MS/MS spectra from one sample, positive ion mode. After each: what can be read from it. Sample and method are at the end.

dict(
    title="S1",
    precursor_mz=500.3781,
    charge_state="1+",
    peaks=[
    (59.049,1.00,"C3H7O+"),
    (69.068,0.14),
    (60.051,0.13),
    (84.045,0.10),
    (133.083,0.09),
    (224.077,0.07,"C7H14NO7+"),
    (115.076,0.06,"C6H11O2+"),
    (366.734,0.04)
]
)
The ion is C24H54NO9+. Another ion of the same compound would help confirm this. Estimated probability 0.92. RT = 5.4 min

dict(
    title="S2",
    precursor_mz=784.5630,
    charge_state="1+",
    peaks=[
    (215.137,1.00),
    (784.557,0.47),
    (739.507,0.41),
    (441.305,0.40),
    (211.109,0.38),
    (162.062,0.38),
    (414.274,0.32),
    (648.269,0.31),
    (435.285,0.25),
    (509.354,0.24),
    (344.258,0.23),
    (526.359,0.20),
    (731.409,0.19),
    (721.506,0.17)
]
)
Unassigned. RT = 5.8 min

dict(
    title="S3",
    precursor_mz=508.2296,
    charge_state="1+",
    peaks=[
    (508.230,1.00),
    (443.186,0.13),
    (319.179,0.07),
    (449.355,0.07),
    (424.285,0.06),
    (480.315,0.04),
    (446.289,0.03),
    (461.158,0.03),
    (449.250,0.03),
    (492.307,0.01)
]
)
Unknown. RT = 5.9 min

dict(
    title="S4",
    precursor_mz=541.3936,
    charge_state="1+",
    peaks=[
    (59.048,1.00,"C3H7O+"),
    (117.092,0.54,"C6H13O2+"),
    (57.034,0.43,"C3H5O+"),
    (118.095,0.38),
    (175.133,0.25,"C9H19O3+"),
    (116.077,0.23),
    (265.161,0.22),
    (291.213,0.21),
    (157.119,0.16),
    (420.956,0.14),
    (101.096,0.12,"C6H13O+"),
    (58.064,0.10),
    (426.277,0.10),
    (427.225,0.09)
]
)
PPG (9), CC(O)COC(C)COC(C)COC(C)COC(C)COC(C)COC(C)COC(C)COC(C)CO; C27H56O10, [M+H]+. No standard was run. Likely class: Organooxygen compounds. Estimated probability 0.93. RT = 6.1 min.
Candidates for C27H56O10 [M+H]+, with the chance of each: PPG (9), CC(O)COC(C)COC(C)COC(C)COC(C)COC(C)COC(C)COC(C)COC(C)CO 93%; other 7%

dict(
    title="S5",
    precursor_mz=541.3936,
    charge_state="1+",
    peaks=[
    (59.049,1.00,"C3H7O+"),
    (175.132,0.65,"C9H19O3+"),
    (117.091,0.51,"C6H13O2+"),
    (232.132,0.49),
    (163.109,0.47),
    (179.084,0.37,"C14H11+"),
    (57.032,0.27,"C3H5O+"),
    (265.162,0.26),
    (523.011,0.26),
    (60.054,0.21),
    (484.257,0.18),
    (227.166,0.16),
    (157.123,0.13),
    (99.079,0.11)
]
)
PPG (9), CC(O)COC(C)COC(C)COC(C)COC(C)COC(C)COC(C)COC(C)COC(C)CO; C27H56O10, [M+H]+. No standard was run. Likely class: Organooxygen compounds. Estimated probability 1.00. RT = 6.1 min.
Candidates for C27H56O10 [M+H]+, with the chance of each: PPG (9), CC(O)COC(C)COC(C)COC(C)COC(C)COC(C)COC(C)COC(C)COC(C)CO 100%; other 0%

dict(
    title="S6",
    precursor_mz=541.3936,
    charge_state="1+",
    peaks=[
    (59.049,1.00,"C3H7O+"),
    (57.034,0.38,"C3H5O+"),
    (69.068,0.22),
    (407.283,0.12),
    (464.230,0.11),
    (326.141,0.11),
    (123.115,0.11),
    (303.121,0.10),
    (341.317,0.09),
    (298.180,0.09),
    (415.179,0.08),
    (123.057,0.07),
    (362.205,0.06),
    (214.917,0.05)
]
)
PPG (9), CC(O)COC(C)COC(C)COC(C)COC(C)COC(C)COC(C)COC(C)COC(C)CO; C27H56O10, [M+H]+. No standard was run. Estimated probability 0.92. RT = 6.1 min.
Candidates for C27H56O10 [M+H]+, with the chance of each: PPG (9), CC(O)COC(C)COC(C)COC(C)COC(C)COC(C)COC(C)COC(C)COC(C)CO 92%; other 8%

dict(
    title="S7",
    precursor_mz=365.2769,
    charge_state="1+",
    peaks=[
    (240.233,1.00,"C15H30NO+"),
    (71.085,0.56,"C5H11+"),
    (57.069,0.22,"C4H9+"),
    (67.055,0.22,"C5H7+"),
    (241.232,0.20),
    (126.051,0.19),
    (72.089,0.15),
    (58.065,0.14,"C3H8N+"),
    (307.269,0.14),
    (81.032,0.10),
    (55.054,0.10,"C4H7+"),
    (234.185,0.06),
    (82.072,0.06),
    (294.101,0.06)
]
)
Lauramidopropyl betaine, CCCCCCCCCCCC(=O)NCCC[N+](C)(C)CC(=O)[O-] or a close isomer (C19H38N2O3, [M+Na]+). Likely class: Carboxylic acids and derivatives. Estimated probability 1.00. RT = 6.2 min.
Candidates for C19H38N2O3 [M+Na]+, with the chance of each: Lauramidopropyl betaine, CCCCCCCCCCCC(=O)NCCC[N+](C)(C)CC(=O)[O-] 100%; other 0%

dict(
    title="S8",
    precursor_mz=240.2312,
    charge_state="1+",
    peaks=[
    (57.069,1.00,"C4H9+"),
    (120.951,0.32),
    (83.076,0.29),
    (67.054,0.05,"C5H7+")
]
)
The ion is C15H30NO+. Possibly formed in the source. Estimated probability 0.93. RT = 6.2 min

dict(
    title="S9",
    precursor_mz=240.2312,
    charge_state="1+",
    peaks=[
    (57.070,1.00,"C4H9+"),
    (95.085,0.18,"C7H11+"),
    (68.058,0.13),
    (71.085,0.12,"C5H11+"),
    (96.089,0.07),
    (67.054,0.07,"C5H7+"),
    (58.073,0.07),
    (197.015,0.04)
]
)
The ion is C15H30NO+. Possibly formed in the source. Estimated probability 1.00. RT = 6.3 min

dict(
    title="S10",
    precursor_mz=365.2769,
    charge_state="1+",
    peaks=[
    (262.213,1.00,"C15H29NNaO+"),
    (126.052,0.90,"C4H9NNaO2+"),
    (307.270,0.72,"C17H36N2NaO+ loss of C2H2O2"),
    (365.277,0.70,"C19H38N2NaO3+ (precursor)"),
    (240.232,0.16,"C15H30NO+"),
    (308.274,0.11),
    (263.218,0.11),
    (309.281,0.05),
    (209.118,0.05),
    (176.117,0.04),
    (307.243,0.04),
    (128.056,0.03)
]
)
Lauramidopropyl betaine, CCCCCCCCCCCC(=O)NCCC[N+](C)(C)CC(=O)[O-] or a close isomer (C19H38N2O3, [M+Na]+). Likely class: Carboxylic acids and derivatives. Estimated probability 0.92. RT = 6.3 min.
Candidates for C19H38N2O3 [M+Na]+, with the chance of each: Lauramidopropyl betaine, CCCCCCCCCCCC(=O)NCCC[N+](C)(C)CC(=O)[O-] 92%; other 8%

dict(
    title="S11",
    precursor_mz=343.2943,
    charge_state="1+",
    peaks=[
    (57.070,1.00,"C4H9+"),
    (95.086,0.64,"C7H11+"),
    (58.066,0.56,"C3H8N+"),
    (83.087,0.29),
    (93.071,0.19,"C7H9+"),
    (67.053,0.09),
    (79.056,0.08),
    (71.088,0.07)
]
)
The ion is C19H39N2O3+. Estimated probability 1.00. RT = 6.3 min

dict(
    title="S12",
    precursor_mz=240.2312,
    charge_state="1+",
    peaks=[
    (57.070,1.00,"C4H9+"),
    (58.064,0.40,"C3H8N+"),
    (81.069,0.24,"C6H9+"),
    (225.070,0.19),
    (71.085,0.19,"C5H11+"),
    (165.067,0.15),
    (180.054,0.10),
    (55.053,0.07,"C4H7+")
]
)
The ion is C15H30NO+. Possibly formed in the source. Estimated probability 1.00. RT = 6.3 min

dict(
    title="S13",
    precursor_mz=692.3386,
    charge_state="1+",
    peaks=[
    (271.114,1.00),
    (121.063,0.95),
    (237.153,0.88),
    (58.065,0.76,"C3H8N+"),
    (126.091,0.69,"C7H12NO+"),
    (225.110,0.68),
    (194.150,0.62,"C7H20N3O3+"),
    (674.325,0.62,"C36H45FN7O3S+ loss of H2O"),
    (272.118,0.60),
    (112.077,0.60),
    (135.043,0.58),
    (388.184,0.55),
    (430.824,0.52),
    (243.206,0.51,"C13H27N2O2+")
]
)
C36H47FN7O4S+ fits the precursor and fragments; [M+H]+ of C36H46FN7O4S. Structure not assigned. RT = 6.4 min

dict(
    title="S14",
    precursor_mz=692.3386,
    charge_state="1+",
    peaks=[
    (692.339,1.00,"C33H45F3N7O6+ (precursor)"),
    (253.102,0.60),
    (674.326,0.19,"C33H43F3N7O5+ loss of H2O"),
    (58.064,0.15,"C3H8N+"),
    (463.252,0.13),
    (270.106,0.12),
    (284.193,0.10),
    (683.409,0.09),
    (675.328,0.09),
    (111.073,0.09,"C3H9F2N2+"),
    (254.102,0.08),
    (463.231,0.07),
    (123.041,0.07),
    (211.125,0.07)
]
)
Level 4: C33H44F3N7O6 | [M+H]+. RT = 6.6 min

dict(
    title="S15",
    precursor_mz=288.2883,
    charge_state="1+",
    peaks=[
    (288.289,1.00,"C17H38NO2+ (precursor)"),
    (106.085,0.53),
    (57.070,0.33,"C4H9+"),
    (88.075,0.12),
    (175.111,0.06),
    (85.939,0.06),
    (271.277,0.06),
    (108.091,0.04),
    (85.102,0.02),
    (219.017,0.02)
]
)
The ion is C17H38NO2+. Estimated probability 1.00. RT = 6.7 min

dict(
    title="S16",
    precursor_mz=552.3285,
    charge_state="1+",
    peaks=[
    (184.073,1.00,"C5H15NO4P+"),
    (104.107,0.66,"C5H14NO+"),
    (518.323,0.28),
    (464.238,0.23,"C21H39NO8P+ loss of C5H12O"),
    (534.315,0.16,"C26H49NO8P+ loss of H2O"),
    (519.328,0.09),
    (105.111,0.07),
    (465.247,0.06),
    (500.313,0.06),
    (535.331,0.06),
    (162.127,0.05,"C11H16N+"),
    (516.301,0.05),
    (435.229,0.05,"C24H36O5P+"),
    (552.324,0.04,"C26H51NO9P+ (precursor)")
]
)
Ion C26H51NO9P+, likely [M+H]+ of C26H50NO9P; structure open. Likely class: Glycerophospholipids. Estimated probability 0.93. RT = 6.8 min

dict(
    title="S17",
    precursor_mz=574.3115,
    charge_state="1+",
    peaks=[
    (104.107,1.00,"C5H14NO+"),
    (146.980,0.28,"C3HNO6+•"),
    (86.096,0.27,"C5H12N+"),
    (71.071,0.23),
    (87.097,0.20),
    (197.124,0.17),
    (59.073,0.12),
    (172.116,0.12),
    (219.006,0.10),
    (123.080,0.09,"C8H11O+"),
    (145.101,0.08,"C11H13+"),
    (205.132,0.08),
    (55.018,0.08,"C3H3O+"),
    (444.145,0.07)
]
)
Ion C26H50NNaO9P+, likely [M+Na]+ of C26H50NO9P; structure open. Likely class: Glycerophospholipids. Another ion of the same compound would help confirm this. Estimated probability 0.91. RT = 6.8 min

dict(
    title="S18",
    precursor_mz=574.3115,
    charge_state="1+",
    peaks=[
    (104.106,1.00,"C5H14NO+"),
    (427.151,0.75),
    (303.157,0.20),
    (146.981,0.19,"C2H5NaO4P+"),
    (428.148,0.14),
    (86.096,0.12,"C5H12N+"),
    (60.081,0.10,"C3H10N+"),
    (469.164,0.08),
    (123.045,0.08),
    (109.101,0.07,"C8H13+"),
    (415.145,0.06),
    (105.110,0.06),
    (417.060,0.05),
    (494.362,0.05)
]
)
Ion C26H50NNaO9P+, likely [M+Na]+ of C26H50NO9P; structure open. Likely class: Glycerophospholipids. Another ion of the same compound would help confirm this. Estimated probability 0.91. RT = 6.9 min

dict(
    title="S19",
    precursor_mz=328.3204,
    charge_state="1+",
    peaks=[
    (55.054,1.00,"C4H7+"),
    (72.044,0.34,"C3H6NO+"),
    (67.054,0.33,"C5H7+"),
    (57.070,0.25,"C4H9+"),
    (70.064,0.23),
    (58.065,0.19,"C3H8N+"),
    (58.075,0.19),
    (64.979,0.17),
    (158.095,0.14),
    (84.080,0.14,"C5H10N+"),
    (53.037,0.13),
    (114.918,0.11),
    (109.065,0.11,"C7H9O+"),
    (91.054,0.10,"C7H7+")
]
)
The ion is C20H42NO2+. Estimated probability 0.98. RT = 7.2 min

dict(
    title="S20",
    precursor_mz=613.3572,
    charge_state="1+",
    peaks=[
    (613.355,1.00,"C31H50N4NaO7+ (precursor)"),
    (485.298,0.70),
    (486.301,0.26),
    (568.336,0.18,"C30H47N3NaO6+ loss of CH3NO"),
    (467.288,0.11),
    (466.304,0.11),
    (279.131,0.11),
    (354.239,0.11),
    (407.191,0.09),
    (596.328,0.08,"C31H47N3NaO7+ loss of NH3"),
    (381.250,0.07),
    (351.123,0.06),
    (569.339,0.05),
    (152.033,0.05,"C7H6NO3+")
]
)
Ion C31H50N4NaO7+, likely [M+Na]+ of C31H50N4O7; structure open. Estimated probability 0.94. RT = 7.3 min

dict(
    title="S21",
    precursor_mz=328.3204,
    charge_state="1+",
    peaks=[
    (310.309,1.00,"C20H40NO+ loss of H2O"),
    (311.313,0.25),
    (294.311,0.22),
    (81.070,0.14,"C6H9+"),
    (328.319,0.11,"C20H42NO2+ (precursor)"),
    (95.085,0.09,"C7H11+"),
    (57.034,0.07,"C3H5O+"),
    (137.131,0.06),
    (312.326,0.06),
    (69.070,0.05,"C5H9+"),
    (85.065,0.05,"C5H9O+"),
    (83.086,0.05,"C6H11+"),
    (111.116,0.04,"C8H15+"),
    (97.100,0.04)
]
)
The ion is C20H42NO2+. Estimated probability 0.98. RT = 7.3 min

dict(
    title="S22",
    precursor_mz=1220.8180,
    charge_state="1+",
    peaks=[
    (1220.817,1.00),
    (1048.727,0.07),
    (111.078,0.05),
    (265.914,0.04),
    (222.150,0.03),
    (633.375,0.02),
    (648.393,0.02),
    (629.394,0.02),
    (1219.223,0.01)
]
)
Unknown. RT = 7.4 min

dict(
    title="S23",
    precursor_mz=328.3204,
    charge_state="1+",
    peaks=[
    (95.085,1.00,"C7H11+"),
    (69.070,0.66,"C5H9+"),
    (55.054,0.55,"C4H7+"),
    (81.069,0.46),
    (57.070,0.43,"C4H9+"),
    (77.039,0.39,"C6H5+"),
    (93.071,0.35,"C7H9+"),
    (67.054,0.35,"C5H7+"),
    (109.099,0.31),
    (310.308,0.29,"C20H40NO+ loss of H2O"),
    (175.015,0.23),
    (83.085,0.22,"C6H11+"),
    (121.056,0.14),
    (83.048,0.14)
]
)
The ion is C20H42NO2+. Estimated probability 0.99. RT = 7.4 min

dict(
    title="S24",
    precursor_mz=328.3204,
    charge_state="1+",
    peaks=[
    (67.055,1.00,"C5H7+"),
    (77.037,0.92),
    (55.054,0.85,"C4H7+"),
    (81.070,0.73,"C6H9+"),
    (57.070,0.60,"C4H9+"),
    (79.055,0.40,"C6H7+"),
    (58.065,0.39),
    (70.064,0.28),
    (57.057,0.26),
    (95.086,0.24,"C7H11+"),
    (56.965,0.24),
    (66.045,0.22),
    (57.033,0.21,"C3H5O+"),
    (175.017,0.21)
]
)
The ion is C20H42NO2+. Estimated probability 0.98. RT = 7.4 min

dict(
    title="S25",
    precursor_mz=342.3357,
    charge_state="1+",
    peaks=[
    (55.054,1.00,"C4H7+"),
    (56.048,0.39),
    (57.070,0.23,"C4H9+"),
    (98.058,0.22),
    (109.099,0.14),
    (58.065,0.14,"C3H8N+"),
    (169.060,0.12),
    (69.070,0.10,"C5H9+"),
    (79.053,0.10),
    (67.054,0.08,"C5H7+"),
    (84.958,0.07),
    (280.851,0.06),
    (107.086,0.05,"C8H11+"),
    (70.067,0.04)
]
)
The ion is C21H44NO2+. Estimated probability 0.96. RT = 7.8 min

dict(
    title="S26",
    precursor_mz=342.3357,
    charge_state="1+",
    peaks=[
    (324.326,1.00,"C21H42NO+ loss of H2O"),
    (342.335,0.31,"C21H44NO2+ (precursor)"),
    (325.327,0.21),
    (57.070,0.18,"C4H9+"),
    (95.086,0.14,"C7H11+"),
    (174.160,0.10),
    (137.130,0.08),
    (169.123,0.07,"C10H17O2+"),
    (83.083,0.05),
    (57.033,0.05,"C3H5O+"),
    (123.117,0.04,"C9H15+"),
    (127.110,0.04),
    (255.790,0.04),
    (73.062,0.04)
]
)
The ion is C21H44NO2+. Estimated probability 0.98. RT = 7.8 min

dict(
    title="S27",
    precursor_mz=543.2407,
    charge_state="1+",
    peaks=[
    (415.182,1.00),
    (416.186,0.24),
    (498.221,0.22,"C24H33N3NaO7+ loss of CH3NO"),
    (543.240,0.19,"C25H36N4NaO8+ (precursor)"),
    (277.126,0.17),
    (417.194,0.17,"C15H30N4NaO8+"),
    (397.173,0.13),
    (396.190,0.09),
    (330.132,0.09),
    (224.074,0.09),
    (332.085,0.08,"C13H15N3NaO6+"),
    (350.114,0.08),
    (500.228,0.07),
    (151.047,0.07)
]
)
Ion C25H36N4NaO8+, likely [M+Na]+ of C25H36N4O8; structure open. Estimated probability 0.94. RT = 7.8 min.
Candidates for C25H36N4O8 [M+Na]+, with the chance of each: Fusaristatin F, C=C1NC(=O)C(C)C(CCC(C)C(=O)C=CC(C)=O)OC(=O)C(CCC(N)=O)NC(=O)C(C)CNC1=O 19%; other 81%

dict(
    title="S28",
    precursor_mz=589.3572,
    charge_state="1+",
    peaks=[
    (589.357,1.00,"C29H50N4NaO7+ (precursor)"),
    (461.296,0.53),
    (462.300,0.25),
    (544.336,0.19,"C28H47N3NaO6+ loss of CH3NO"),
    (443.290,0.14),
    (421.206,0.13),
    (545.338,0.08),
    (572.328,0.08,"C29H47N3NaO7+ loss of NH3"),
    (111.078,0.08,"C5H12NaO+"),
    (181.139,0.07),
    (325.151,0.07),
    (330.240,0.07),
    (442.302,0.06,"C24H41N3NaO3+"),
    (326.150,0.06,"C18H23NaO4+•")
]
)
Ion C29H50N4NaO7+, likely [M+Na]+ of C29H50N4O7; structure open. Estimated probability 0.94. RT = 7.9 min

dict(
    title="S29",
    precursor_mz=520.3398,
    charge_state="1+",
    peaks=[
    (86.096,1.00,"C5H12N+"),
    (125.000,0.54,"C2H6O4P+"),
    (184.073,0.45,"C5H15NO4P+"),
    (60.081,0.20,"C3H10N+"),
    (86.059,0.12,"C4H8NO+"),
    (55.055,0.11),
    (98.983,0.11),
    (71.084,0.08),
    (87.100,0.08),
    (81.068,0.08),
    (152.036,0.06),
    (69.070,0.05,"C5H9+"),
    (69.032,0.05),
    (67.052,0.05)
]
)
The ion is C26H51NO7P+. Likely class: Glycerophospholipids. Estimated probability 1.00. RT = 8.6 min

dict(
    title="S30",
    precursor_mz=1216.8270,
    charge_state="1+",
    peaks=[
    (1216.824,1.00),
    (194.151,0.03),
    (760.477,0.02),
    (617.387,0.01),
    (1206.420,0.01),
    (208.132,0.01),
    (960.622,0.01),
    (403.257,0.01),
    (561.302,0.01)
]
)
No confident match or formula. RT = 8.7 min

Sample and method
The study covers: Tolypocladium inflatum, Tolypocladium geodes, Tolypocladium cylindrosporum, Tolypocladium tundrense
Instrument: 6545 Q-TOF LC/MS
Preparation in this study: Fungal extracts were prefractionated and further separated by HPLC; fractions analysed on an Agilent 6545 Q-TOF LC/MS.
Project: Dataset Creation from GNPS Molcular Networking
